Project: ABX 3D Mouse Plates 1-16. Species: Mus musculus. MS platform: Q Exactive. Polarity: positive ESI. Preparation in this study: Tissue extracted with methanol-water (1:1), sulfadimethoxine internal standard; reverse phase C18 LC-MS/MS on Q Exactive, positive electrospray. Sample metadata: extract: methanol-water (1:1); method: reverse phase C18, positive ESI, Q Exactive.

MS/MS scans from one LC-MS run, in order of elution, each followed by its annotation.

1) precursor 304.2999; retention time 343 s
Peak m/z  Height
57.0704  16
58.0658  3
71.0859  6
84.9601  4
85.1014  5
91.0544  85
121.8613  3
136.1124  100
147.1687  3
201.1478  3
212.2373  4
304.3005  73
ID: Ion formula C21H38N+; adduct and structure open. Confidence 1.00.
Fragment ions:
304.3005 C21H38N+ precursor
136.1124 C9H14N+ (loss of C12H24)
91.0544 C7H7+
85.1014 C6H13+
71.0859 C5H11+
57.0704 C4H9+

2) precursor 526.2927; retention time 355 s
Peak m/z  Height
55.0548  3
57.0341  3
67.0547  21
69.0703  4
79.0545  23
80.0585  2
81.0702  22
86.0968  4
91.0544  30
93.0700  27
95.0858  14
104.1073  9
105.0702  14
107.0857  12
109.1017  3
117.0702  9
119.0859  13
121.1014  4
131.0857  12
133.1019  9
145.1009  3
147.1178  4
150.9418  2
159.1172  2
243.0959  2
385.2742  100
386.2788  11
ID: Level 3: LPE 22:6 | C27H44NO7P | [M+H]+.
Fragment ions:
385.2742 C25H37O3+ (loss of C2H8NO4P)
133.1019 C10H13+
131.0857 C10H11+
119.0859 C9H11+
117.0702 C9H9+
107.0857 C8H11+
105.0702 C8H9+
95.0858 C7H11+
93.0700 C7H9+
91.0544 C7H7+
81.0702 C6H9+
79.0545 C6H7+
69.0703 C5H9+
67.0547 C5H7+

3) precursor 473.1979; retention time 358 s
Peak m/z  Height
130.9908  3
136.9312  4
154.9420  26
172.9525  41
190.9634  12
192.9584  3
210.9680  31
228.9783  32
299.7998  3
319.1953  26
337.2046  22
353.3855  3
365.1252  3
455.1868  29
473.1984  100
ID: No annotation.

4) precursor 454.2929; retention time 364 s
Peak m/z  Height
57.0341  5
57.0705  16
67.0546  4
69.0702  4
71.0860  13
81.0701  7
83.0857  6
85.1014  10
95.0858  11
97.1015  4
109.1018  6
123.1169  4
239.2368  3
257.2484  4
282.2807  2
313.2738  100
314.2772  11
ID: Level 3: LPE 16:0 | C21H44NO7P | [M+H]+.
Fragment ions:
313.2738 C19H37O3+ (loss of C2H8NO4P)
123.1169 C9H15+
109.1018 C8H13+
97.1015 C7H13+
95.0858 C7H11+
85.1014 C6H13+
83.0857 C6H11+
81.0701 C6H9+
71.0860 C5H11+
69.0702 C5H9+
57.0705 C4H9+
57.0341 C3H5O+

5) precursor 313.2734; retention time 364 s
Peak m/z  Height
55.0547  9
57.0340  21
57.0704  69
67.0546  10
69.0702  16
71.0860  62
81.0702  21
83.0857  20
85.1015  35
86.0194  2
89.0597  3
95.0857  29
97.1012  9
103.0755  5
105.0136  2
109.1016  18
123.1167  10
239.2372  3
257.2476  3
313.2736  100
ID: Ion formula C19H37O3+; adduct and structure open. Class: Glycerolipids. Possibly formed in the source. Confidence 1.00.
Fragment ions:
313.2736 C19H37O3+ precursor
257.2476 C16H33O2+ (loss of C3H4O)
239.2372 C16H31O+ (loss of C3H6O2)
123.1167 C9H15+ (loss of C10H22O3)
109.1016 C8H13+
103.0755 C5H11O2+
97.1012 C7H13+
95.0857 C7H11+
85.1015 C6H13+
83.0857 C6H11+
81.0702 C6H9+
71.0860 C5H11+
69.0702 C5H9+
67.0546 C5H7+
57.0704 C4H9+
57.0340 C3H5O+
55.0547 C4H7+

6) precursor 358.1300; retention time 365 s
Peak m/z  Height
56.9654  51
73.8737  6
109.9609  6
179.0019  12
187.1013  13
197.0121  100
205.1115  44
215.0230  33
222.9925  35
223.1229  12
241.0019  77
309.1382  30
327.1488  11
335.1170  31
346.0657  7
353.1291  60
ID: Unknown.

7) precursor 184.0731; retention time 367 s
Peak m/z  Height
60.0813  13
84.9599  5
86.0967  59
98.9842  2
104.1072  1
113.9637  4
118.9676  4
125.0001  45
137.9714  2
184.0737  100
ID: Ion formula C5H15NO4P+; adduct and structure open. Class: Organonitrogen compounds. Possibly formed in the source. Confidence 1.00.
Fragment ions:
184.0737 C5H15NO4P+ precursor
125.0001 C2H6O4P+ (loss of C3H9N)
86.0967 C5H12N+ (loss of H3PO4)
60.0813 C3H10N+ (loss of C2H5O4P)

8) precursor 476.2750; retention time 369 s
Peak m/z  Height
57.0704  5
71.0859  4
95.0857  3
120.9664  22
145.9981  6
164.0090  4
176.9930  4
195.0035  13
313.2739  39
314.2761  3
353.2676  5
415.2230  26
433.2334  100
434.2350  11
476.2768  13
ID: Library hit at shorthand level: LPE 16:0 | C21H44NO7P | [M+Na]+. Compound class: lysophosphatidylethanolamine.
Fragment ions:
476.2768 C21H44NNaO7P+ precursor
433.2334 C19H39NaO7P+ (loss of C2H5N)
415.2230 C19H37NaO6P+ (loss of C2H7NO)
353.2676 C19H38NaO4+ (loss of C2H6NO3P)
313.2739 C19H37O3+ (loss of C2H7NNaO4P)
195.0035 C3H9NaO6P+
176.9930 C3H7NaO5P+
164.0090 C2H8NNaO4P+
145.9981 C2H6NNaO3P+
95.0857 C7H11+

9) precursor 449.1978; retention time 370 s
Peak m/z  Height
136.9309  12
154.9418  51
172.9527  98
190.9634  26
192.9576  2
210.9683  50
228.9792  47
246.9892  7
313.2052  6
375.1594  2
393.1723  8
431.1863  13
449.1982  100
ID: Unknown.

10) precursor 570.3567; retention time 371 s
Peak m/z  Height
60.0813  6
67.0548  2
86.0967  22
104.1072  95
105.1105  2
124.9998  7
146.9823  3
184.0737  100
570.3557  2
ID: C30H53NO7P+; most likely C30H52NO7P as [M+H]+. No structure assigned. Class: Glycerophospholipids. Confidence 0.99.
Fragment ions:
570.3557 C30H53NO7P+ precursor
184.0737 C5H15NO4P+
124.9998 C2H6O4P+
104.1072 C5H14NO+
86.0967 C5H12N+
60.0813 C3H10N+

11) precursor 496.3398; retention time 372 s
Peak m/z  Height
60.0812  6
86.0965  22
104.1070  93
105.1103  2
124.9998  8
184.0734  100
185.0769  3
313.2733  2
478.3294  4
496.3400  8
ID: Lipid: LPC 16:0 (C24H50NO7P, [M+H]+).
Fragment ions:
496.3400 C24H51NO7P+ precursor
478.3294 C24H49NO6P+ (loss of H2O)
184.0734 C5H15NO4P+
124.9998 C2H6O4P+
104.1070 C5H14NO+
86.0965 C5H12N+
60.0812 C3H10N+

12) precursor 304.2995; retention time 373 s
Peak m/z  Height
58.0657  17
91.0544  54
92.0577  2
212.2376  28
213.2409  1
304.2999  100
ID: Benzododecinium, CCCCCCCCCCCC[N+](C)(C)Cc1ccccc1 or a close isomer (C21H38N, [M]+). Class: Benzene and substituted derivatives. Confidence 0.97.
Possible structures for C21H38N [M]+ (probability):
Benzododecinium, CCCCCCCCCCCC[N+](C)(C)Cc1ccccc1, p=0.97
something else, p=0.03
Fragment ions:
304.2999 C21H38N+ precursor
212.2376 C14H30N+ (loss of C7H8)
91.0544 C7H7+
58.0657 C3H8N+
